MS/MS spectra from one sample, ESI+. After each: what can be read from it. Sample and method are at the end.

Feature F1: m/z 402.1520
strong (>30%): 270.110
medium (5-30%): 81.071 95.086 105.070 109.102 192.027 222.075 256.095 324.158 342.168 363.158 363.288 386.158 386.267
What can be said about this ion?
Ion formula C19H25NNaO7+; adduct and structure open. This ion alone may not settle the call. Confidence 0.92. RT 806 s.
Fragment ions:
324.158 C18H23NNaO3+
270.110 C14H17NNaO3+
256.095 C13H15NNaO3+
222.075 C9H13NNaO4+
192.027 C7H7NNaO4+
109.102 C8H13+
105.070 C8H9+
95.086 C7H11+
81.071 C6H9+

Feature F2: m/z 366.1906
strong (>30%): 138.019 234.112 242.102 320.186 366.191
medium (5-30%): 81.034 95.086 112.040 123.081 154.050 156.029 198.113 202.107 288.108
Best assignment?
Likely formula C19H27NO6 ([M+H]+, ion C19H28NO6+). Confidence 0.98. RT 809 s.
Fragment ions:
366.191 C19H28NO6+ precursor
320.186 C18H26NO4+
242.102 C11H16NO5+
234.112 C13H16NO3+
202.107 C9H16NO4+
198.113 C10H16NO3+
156.029 C6H6NO4+
154.050 C7H8NO3+
138.019 C6H4NO3+
123.081 C8H11O+
112.040 C5H6NO2+
95.086 C7H11+
81.034 C5H5O+
Chance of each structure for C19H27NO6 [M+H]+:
Harzianic acid, CCCC=CC=CC(O)=C1C(=O)C(CC(O)(C(=O)O)C(C)C)N(C)C1=O (45%)
other (55%)

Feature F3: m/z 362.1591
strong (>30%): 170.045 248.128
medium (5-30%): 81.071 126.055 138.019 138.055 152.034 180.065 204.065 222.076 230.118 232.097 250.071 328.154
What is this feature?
Ion formula C19H24NO6+; adduct and structure open. Confidence 0.93. RT 810 s.
Fragment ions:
250.071 C12H12NO5+
248.128 C14H18NO3+
232.097 C13H14NO3+
230.118 C14H16NO2+
222.076 C11H12NO4+
204.065 C11H10NO3+
180.065 C9H10NO3+
170.045 C7H8NO4+
152.034 C7H6NO3+
138.055 C7H8NO2+
138.019 C6H4NO3+
126.055 C6H8NO2+
81.071 C6H9+

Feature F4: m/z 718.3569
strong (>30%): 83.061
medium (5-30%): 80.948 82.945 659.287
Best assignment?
No confident match or formula. RT 810 s.

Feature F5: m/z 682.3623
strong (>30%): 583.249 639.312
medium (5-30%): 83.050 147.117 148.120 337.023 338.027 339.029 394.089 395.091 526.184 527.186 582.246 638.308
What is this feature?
Not annotated. RT 812 s.

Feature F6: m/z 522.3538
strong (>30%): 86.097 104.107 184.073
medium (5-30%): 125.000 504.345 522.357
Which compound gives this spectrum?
Lipid: LPC 18:1 (C26H52NO7P, [M+H]+). RT 813 s.
Fragment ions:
522.357 C26H53NO7P+ precursor
504.345 C26H51NO6P+
184.073 C5H15NO4P+
125.000 C2H6O4P+
104.107 C5H14NO+
86.097 C5H12N+

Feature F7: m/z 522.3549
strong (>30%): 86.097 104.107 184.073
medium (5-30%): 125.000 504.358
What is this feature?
Lipid: LPC 18:1 (C26H52NO7P, [M+H]+). RT 820 s.
Fragment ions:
184.073 C5H15NO4P+
125.000 C2H6O4P+
104.107 C5H14NO+
86.097 C5H12N+

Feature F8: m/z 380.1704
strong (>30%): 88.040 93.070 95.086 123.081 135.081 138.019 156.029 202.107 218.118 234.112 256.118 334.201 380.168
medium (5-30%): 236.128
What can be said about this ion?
Likely formula C19H25NO7 ([M+H]+, ion C19H26NO7+). Confidence 0.77. RT 836 s.
Fragment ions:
380.168 C19H26NO7+ precursor
256.118 C12H18NO5+
236.128 C13H18NO3+
234.112 C13H16NO3+
218.118 C13H16NO2+
202.107 C9H16NO4+
156.029 C6H6NO4+
138.019 C6H4NO3+
135.081 C9H11O+
123.081 C8H11O+
95.086 C7H11+
93.070 C7H9+
88.040 C3H6NO2+

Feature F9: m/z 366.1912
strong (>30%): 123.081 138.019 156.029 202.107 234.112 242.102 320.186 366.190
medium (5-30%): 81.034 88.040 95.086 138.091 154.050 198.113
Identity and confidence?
Likely formula C19H27NO6 ([M+H]+, ion C19H28NO6+). Confidence 0.98. RT 841 s.
Fragment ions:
366.190 C19H28NO6+ precursor
320.186 C18H26NO4+
242.102 C11H16NO5+
234.112 C13H16NO3+
202.107 C9H16NO4+
198.113 C10H16NO3+
156.029 C6H6NO4+
154.050 C7H8NO3+
138.091 C8H12NO+
138.019 C6H4NO3+
123.081 C8H11O+
95.086 C7H11+
88.040 C3H6NO2+
81.034 C5H5O+
Chance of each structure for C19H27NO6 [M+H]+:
Harzianic acid, CCCC=CC=CC(O)=C1C(=O)C(CC(O)(C(=O)O)C(C)C)N(C)C1=O (45%)
other (55%)

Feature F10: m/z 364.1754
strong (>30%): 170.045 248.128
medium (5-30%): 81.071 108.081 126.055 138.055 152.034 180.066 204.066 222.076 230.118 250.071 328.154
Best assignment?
Likely formula C19H25NO6 ([M+H]+, ion C19H26NO6+). Confidence 0.96. RT 841 s.
Fragment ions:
328.154 C19H22NO4+
250.071 C12H12NO5+
248.128 C14H18NO3+
230.118 C14H16NO2+
222.076 C11H12NO4+
204.066 C11H10NO3+
180.066 C9H10NO3+
170.045 C7H8NO4+
152.034 C7H6NO3+
138.055 C7H8NO2+
126.055 C6H8NO2+
108.081 C7H10N+
81.071 C6H9+

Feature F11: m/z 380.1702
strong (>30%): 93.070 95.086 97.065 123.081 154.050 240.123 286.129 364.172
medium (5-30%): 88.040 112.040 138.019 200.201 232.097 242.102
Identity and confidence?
Likely formula C19H25NO7 ([M+H]+, ion C19H26NO7+). Confidence 0.92. RT 852 s.
Fragment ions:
286.129 C13H20NO6+
242.102 C11H16NO5+
240.123 C12H18NO4+
232.097 C13H14NO3+
154.050 C7H8NO3+
138.019 C6H4NO3+
123.081 C8H11O+
112.040 C5H6NO2+
97.065 C6H9O+
95.086 C7H11+
93.070 C7H9+
88.040 C3H6NO2+

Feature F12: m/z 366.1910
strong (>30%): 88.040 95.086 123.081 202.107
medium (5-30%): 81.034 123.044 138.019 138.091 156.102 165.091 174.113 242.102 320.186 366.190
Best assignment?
Ion formula C19H28NO6+; adduct and structure open. Confidence 0.99. RT 865 s.
Fragment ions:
366.190 C19H28NO6+ precursor
320.186 C18H26NO4+
242.102 C11H16NO5+
202.107 C9H16NO4+
174.113 C8H16NO3+
165.091 C10H13O2+
156.102 C8H14NO2+
138.091 C8H12NO+
138.019 C6H4NO3+
123.081 C8H11O+
123.044 C7H7O2+
95.086 C7H11+
88.040 C3H6NO2+
81.034 C5H5O+

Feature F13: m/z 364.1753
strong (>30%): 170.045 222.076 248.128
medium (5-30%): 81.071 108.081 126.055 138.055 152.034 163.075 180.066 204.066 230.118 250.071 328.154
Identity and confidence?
Likely formula C19H25NO6 ([M+H]+, ion C19H26NO6+). Confidence 0.96. RT 866 s.
Fragment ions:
328.154 C19H22NO4+
250.071 C12H12NO5+
248.128 C14H18NO3+
230.118 C14H16NO2+
222.076 C11H12NO4+
204.066 C11H10NO3+
180.066 C9H10NO3+
170.045 C7H8NO4+
163.075 C10H11O2+
152.034 C7H6NO3+
138.055 C7H8NO2+
126.055 C6H8NO2+
108.081 C7H10N+
81.071 C6H9+

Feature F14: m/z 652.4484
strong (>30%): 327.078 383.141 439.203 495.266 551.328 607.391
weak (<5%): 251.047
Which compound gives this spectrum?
No confident match or formula. RT 873 s.

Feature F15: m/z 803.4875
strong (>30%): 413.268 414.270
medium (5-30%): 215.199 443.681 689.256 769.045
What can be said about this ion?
No annotation. RT 885 s.

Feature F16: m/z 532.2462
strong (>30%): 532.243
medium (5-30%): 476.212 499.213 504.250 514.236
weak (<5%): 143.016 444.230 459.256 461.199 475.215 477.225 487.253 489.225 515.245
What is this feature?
No annotation. RT 894 s.

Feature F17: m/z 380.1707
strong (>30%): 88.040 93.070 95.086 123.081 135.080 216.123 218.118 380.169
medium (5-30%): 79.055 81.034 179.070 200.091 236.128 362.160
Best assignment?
Likely formula C19H25NO7 ([M+H]+, ion C19H26NO7+). Confidence 0.78. RT 900 s.
Fragment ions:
380.169 C19H26NO7+ precursor
362.160 C19H24NO6+
236.128 C13H18NO3+
218.118 C13H16NO2+
216.123 C10H18NO4+
200.091 C9H14NO4+
179.070 C10H11O3+
135.080 C9H11O+
123.081 C8H11O+
95.086 C7H11+
93.070 C7H9+
88.040 C3H6NO2+
81.034 C5H5O+
79.055 C6H7+

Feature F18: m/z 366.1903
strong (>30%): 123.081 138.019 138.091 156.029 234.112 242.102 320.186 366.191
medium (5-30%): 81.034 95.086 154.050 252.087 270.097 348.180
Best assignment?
Likely formula C19H27NO6 ([M+H]+, ion C19H28NO6+). Confidence 0.98. RT 921 s.
Fragment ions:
366.191 C19H28NO6+ precursor
320.186 C18H26NO4+
270.097 C12H16NO6+
252.087 C12H14NO5+
242.102 C11H16NO5+
234.112 C13H16NO3+
156.029 C6H6NO4+
154.050 C7H8NO3+
138.091 C8H12NO+
138.019 C6H4NO3+
123.081 C8H11O+
95.086 C7H11+
81.034 C5H5O+
Chance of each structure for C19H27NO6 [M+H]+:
Harzianic acid, CCCC=CC=CC(O)=C1C(=O)C(CC(O)(C(=O)O)C(C)C)N(C)C1=O (45%)
other (55%)

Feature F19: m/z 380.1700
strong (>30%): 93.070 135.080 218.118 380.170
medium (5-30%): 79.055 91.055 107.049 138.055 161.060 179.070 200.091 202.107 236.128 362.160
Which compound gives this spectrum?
Likely formula C19H25NO7 ([M+H]+, ion C19H26NO7+). Confidence 0.79. RT 934 s.
Fragment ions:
380.170 C19H26NO7+ precursor
362.160 C19H24NO6+
236.128 C13H18NO3+
218.118 C13H16NO2+
202.107 C9H16NO4+
200.091 C9H14NO4+
179.070 C10H11O3+
161.060 C10H9O2+
138.055 C7H8NO2+
135.080 C9H11O+
107.049 C7H7O+
93.070 C7H9+
91.055 C7H7+
79.055 C6H7+

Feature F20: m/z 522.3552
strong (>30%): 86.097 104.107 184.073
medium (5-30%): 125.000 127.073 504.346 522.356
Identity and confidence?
lysophosphatidylcholine; LPC 18:1; C26H52NO7P; [M+H]+. RT 934 s.
Fragment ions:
522.356 C26H53NO7P+ precursor
504.346 C26H51NO6P+
184.073 C5H15NO4P+
125.000 C2H6O4P+
104.107 C5H14NO+
86.097 C5H12N+

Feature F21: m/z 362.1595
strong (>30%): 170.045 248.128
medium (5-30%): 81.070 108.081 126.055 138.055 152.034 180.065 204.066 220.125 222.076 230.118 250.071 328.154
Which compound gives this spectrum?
Ion formula C19H24NO6+; adduct and structure open. Confidence 0.93. RT 935 s.
Fragment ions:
248.128 C14H18NO3+
230.118 C14H16NO2+
222.076 C11H12NO4+
204.066 C11H10NO3+
180.065 C9H10NO3+
170.045 C7H8NO4+
152.034 C7H6NO3+
138.055 C7H8NO2+
126.055 C6H8NO2+
108.081 C7H10N+
81.070 C6H9+

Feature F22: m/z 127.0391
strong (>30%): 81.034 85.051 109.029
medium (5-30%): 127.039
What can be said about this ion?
Ion formula C6H7O3+; adduct and structure open. Class: Phenols. Confidence 1.00. RT 937 s.
Fragment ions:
127.039 C6H7O3+ precursor
109.029 C6H5O2+
81.034 C5H5O+

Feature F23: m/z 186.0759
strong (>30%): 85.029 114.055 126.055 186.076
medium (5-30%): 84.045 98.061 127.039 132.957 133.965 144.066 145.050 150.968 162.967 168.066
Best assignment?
Ion formula C8H12NO4+; adduct and structure open. Confidence 1.00. RT 938 s.
Fragment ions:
186.076 C8H12NO4+ precursor
168.066 C8H10NO3+
145.050 C6H9O4+
144.066 C6H10NO3+
127.039 C6H7O3+
126.055 C6H8NO2+
114.055 C5H8NO2+
98.061 C5H8NO+
85.029 C4H5O2+
84.045 C4H6NO+

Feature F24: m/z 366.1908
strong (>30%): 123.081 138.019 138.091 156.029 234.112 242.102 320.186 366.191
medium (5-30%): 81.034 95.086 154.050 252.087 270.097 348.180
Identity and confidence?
Likely formula C19H27NO6 ([M+H]+, ion C19H28NO6+). Confidence 0.98. RT 945 s.
Fragment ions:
366.191 C19H28NO6+ precursor
348.180 C19H26NO5+
320.186 C18H26NO4+
270.097 C12H16NO6+
252.087 C12H14NO5+
242.102 C11H16NO5+
234.112 C13H16NO3+
156.029 C6H6NO4+
154.050 C7H8NO3+
138.091 C8H12NO+
138.019 C6H4NO3+
123.081 C8H11O+
95.086 C7H11+
81.034 C5H5O+
Chance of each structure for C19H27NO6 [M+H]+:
Harzianic acid, CCCC=CC=CC(O)=C1C(=O)C(CC(O)(C(=O)O)C(C)C)N(C)C1=O (45%)
other (55%)

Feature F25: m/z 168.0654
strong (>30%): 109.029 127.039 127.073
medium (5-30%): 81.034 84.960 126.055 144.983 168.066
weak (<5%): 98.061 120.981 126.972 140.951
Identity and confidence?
Ion formula C8H10NO3+; adduct and structure open. Confidence 0.99. RT 947 s.
Fragment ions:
168.066 C8H10NO3+ precursor
127.039 C6H7O3+
126.055 C6H8NO2+
109.029 C6H5O2+
98.061 C5H8NO+
81.034 C5H5O+

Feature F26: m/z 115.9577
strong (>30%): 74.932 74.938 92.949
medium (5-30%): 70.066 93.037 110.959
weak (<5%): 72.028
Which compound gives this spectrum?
Unassigned. RT 955 s.

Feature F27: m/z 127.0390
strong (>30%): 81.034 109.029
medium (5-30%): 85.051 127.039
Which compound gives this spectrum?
Ion formula C6H7O3+; adduct and structure open. Confidence 1.00. RT 960 s.
Fragment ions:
127.039 C6H7O3+ precursor
109.029 C6H5O2+
81.034 C5H5O+

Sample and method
Species named by the depositors: Streptomyces
Mass spectrometer: Q Exactive
Run details: extract: methanol
Dataset: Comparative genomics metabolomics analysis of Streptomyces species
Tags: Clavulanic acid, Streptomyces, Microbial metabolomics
